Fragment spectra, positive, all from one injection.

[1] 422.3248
85.028 [100](C4H5O2+) 86.035 [21] 93.071 [32] 95.086 [59](C7H11+) 107.084 [31] 109.100 [32] 123.113 [18] 131.085 [24](C10H11+) 135.117 [27](C10H15+) 144.101 [49](C7H14NO2+) 187.148 [19](C14H19+) 243.208 [23] 363.249 [17] 422.327 [96](precursor)
Assignment: CAR 18:3, C25H43NO4, [M+H]+; acylcarnitine by its class-specific fragments. RT 3.8 min.

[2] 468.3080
85.027 [17] 95.085 [7](C7H11+) 98.986 [9] 109.103 [9] 121.103 [9] 155.011 [12](C3H8O5P+) 156.010 [8] 173.026 [11] 292.297 [7](C20H38N+) 293.302 [29] 296.293 [37](C19H38NO+) 315.255 [8] 327.288 [100](C20H39O3+) 328.291 [39]
Assignment: [M+H]+ of LPE 17:0, C22H46NO7P (rule-based lipid annotation). RT 3.9 min.

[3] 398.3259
85.029 [100](C4H5O2+) 86.031 [10] 95.078 [6] 107.086 [7](C8H11+) 109.101 [7](C8H13+) 123.118 [6] 133.969 [7] 135.116 [12](C10H15+) 144.101 [31](C7H14NO2+) 149.133 [6](C11H17+) 151.983 [8] 219.207 [6] 339.248 [14] 398.326 [50](precursor)
Assignment: Ion formula C23H44NO4+; adduct and structure open. Class: Fatty Acyls. RT 3.9 min.

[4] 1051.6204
106.050 [8](C3H8NO3+) 155.011 [14](C3H8O5P+) 173.022 [6] 260.053 [6](C6H15NO8P+) 267.270 [6] 341.305 [100] 342.307 [23] 354.299 [11](C21H40NO3+) 421.271 [35] 422.278 [9] 508.302 [14] 509.304 [6] 526.313 [30] 527.315 [8]
Assignment: Ion formula C48H97N2O18P2+; adduct and structure open. Class: Glycerophospholipids. RT 4.0 min.

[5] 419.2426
95.086 [9](C7H11+) 154.062 [9] 169.087 [16] 177.055 [9](C10H9O3+) 181.087 [8] 195.102 [11](C11H15O3+) 197.081 [100](C10H13O4+) 198.085 [10] 203.106 [11](C13H15O2+) 205.086 [11](C12H13O3+) 219.101 [10](C13H15O3+) 221.078 [10] 231.101 [15](C14H15O3+) 235.097 [17](C13H15O4+)
Assignment: Ion formula C24H35O6+; adduct and structure open. Class: Prenol lipids. RT 4.1 min.

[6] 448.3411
85.028 [71](C4H5O2+) 93.071 [28](C7H9+) 95.084 [16] 109.069 [15] 121.100 [23](C9H13+) 133.100 [19] 135.080 [19](C9H11O+) 144.102 [41](C7H14NO2+) 147.116 [30](C11H15+) 149.096 [21](C10H13O+) 157.050 [16] 177.163 [23](C13H21+) 185.130 [16] 448.341 [100](precursor)
Assignment: Ion formula C27H46NO4+; adduct and structure open. RT 4.2 min.

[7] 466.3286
98.985 [4](H4O4P+) 142.026 [2] 155.010 [8](C3H8O5P+) 294.315 [100](C20H40N+) 295.318 [17] 296.316 [2] 312.326 [26](C20H42NO+) 313.328 [6] 314.333 [1] 392.291 [4](C20H43NO4P+) 393.291 [1] 448.316 [4](C23H47NO5P+) 449.321 [2] 466.326 [7](precursor)
Assignment: Ion formula C23H49NO6P+; adduct and structure open. Class: Glycerophospholipids. RT 4.5 min.

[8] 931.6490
229.150 [8] 294.313 [31](C20H40N+) 295.310 [7](C19H39N2+) 312.328 [29] 313.328 [13] 339.289 [7](C21H39O3+) 448.318 [21] 450.327 [7] 466.254 [11] 466.329 [100] 467.329 [28] 468.336 [13] 480.280 [7] 499.285 [8]
Assignment: Ion formula C46H97N2O12P2+; adduct and structure open. RT 4.5 min.

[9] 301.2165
105.070 [14](C8H9+) 109.099 [12] 117.069 [19](C9H9+) 118.073 [10] 131.086 [36](C10H11+) 133.101 [100](C10H13+) 134.103 [16] 147.116 [14](C11H15+) 159.116 [15](C12H15+) 173.133 [25] 174.133 [10] 185.133 [18] 214.938 [10] 244.948 [10]
Assignment: Ion formula C20H29O2+; adduct and structure open. RT 4.5 min.

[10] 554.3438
98.986 [7] 104.104 [7] 109.100 [11](C8H13+) 110.105 [5] 155.012 [18] 156.014 [6] 173.023 [15] 295.297 [7](C20H39O+) 369.335 [100](C23H45O3+) 370.338 [21] 371.340 [13] 382.328 [10] 383.334 [13] 451.129 [5]
Assignment: Ion formula C26H53NO9P+; adduct and structure open. Class: Glycerophospholipids. RT 4.8 min.

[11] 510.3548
107.086 [8](C8H11+) 109.099 [8] 112.125 [9] 140.074 [15] 233.066 [8] 233.203 [8] 282.284 [8] 283.280 [8] 295.304 [8] 338.283 [9] 338.342 [18](C22H44NO+) 349.113 [8] 369.335 [100](C23H45O3+) 370.337 [24]
Assignment: Fragments are those of a lysophosphatidylethanolamine. Mass fits LPE 20:0, C25H52NO7P, as [M+H]+. Branching and the place of the chain on the backbone are not determined. RT 5.1 min.

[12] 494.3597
84.080 [3] 98.983 [8](H4O4P+) 124.013 [3] 155.009 [11](C3H8O5P+) 184.074 [12] 217.031 [3] 322.346 [100](C22H44N+) 323.350 [22] 340.355 [27](C22H46NO+) 341.359 [12] 420.321 [8](C22H47NO4P+) 421.327 [3] 476.348 [5](C25H51NO5P+) 494.356 [9](precursor)
Assignment: [M+H]+ of LPE O-20:1, C25H52NO6P. RT 5.3 min.

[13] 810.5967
86.098 [4] 146.981 [30] 164.992 [6] 184.073 [100](C5H15NO4P+) 185.075 [4] 603.537 [6] 604.540 [4] 605.546 [4] 625.513 [10](C34H74O7P+) 626.522 [8] 627.528 [7] 749.501 [6] 751.529 [5](C43H76O8P+) 808.579 [12]
Assignment: C46H85NO8P+; most likely C46H84NO8P as [M+H]+. No structure assigned. Class: Glycerophospholipids. RT 6.8 min.

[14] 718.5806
123.115 [10] 184.073 [23](C9H12O4+•) 256.262 [21](C16H34NO+) 264.271 [29] 282.277 [32](C18H36NO+) 300.290 [25](C18H38NO2+) 318.301 [26](C18H40NO3+) 520.508 [19](C34H66NO2+) 538.437 [10] 538.519 [100](C34H68NO3+) 539.521 [29] 540.524 [10] 556.527 [30](C34H70NO4+) 558.548 [10]
Assignment: C40H80NO9+; most likely C40H79NO9 as [M+H]+. No structure assigned. RT 7.3 min.

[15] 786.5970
86.091 [7] 123.097 [7] 124.997 [7] 134.083 [7] 173.119 [7] 184.073 [100](C5H15NO4P+) 185.076 [10] 189.079 [7] 321.194 [13](C18H27NO4+•) 322.713 [7] 371.235 [7] 729.001 [8] 783.567 [9] 786.598 [8](precursor)
Assignment: Ion formula C44H85NO8P+; adduct and structure open. Class: Glycerophospholipids. RT 7.6 min.

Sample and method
Species: Mus musculus
MS platform: impact
Genotype: ApoE knockout
Material: feces
Title: ApoE-Knockout Mice Hypoxia Antibiotics
Tags: Fecal, Mouse, Hypoxia
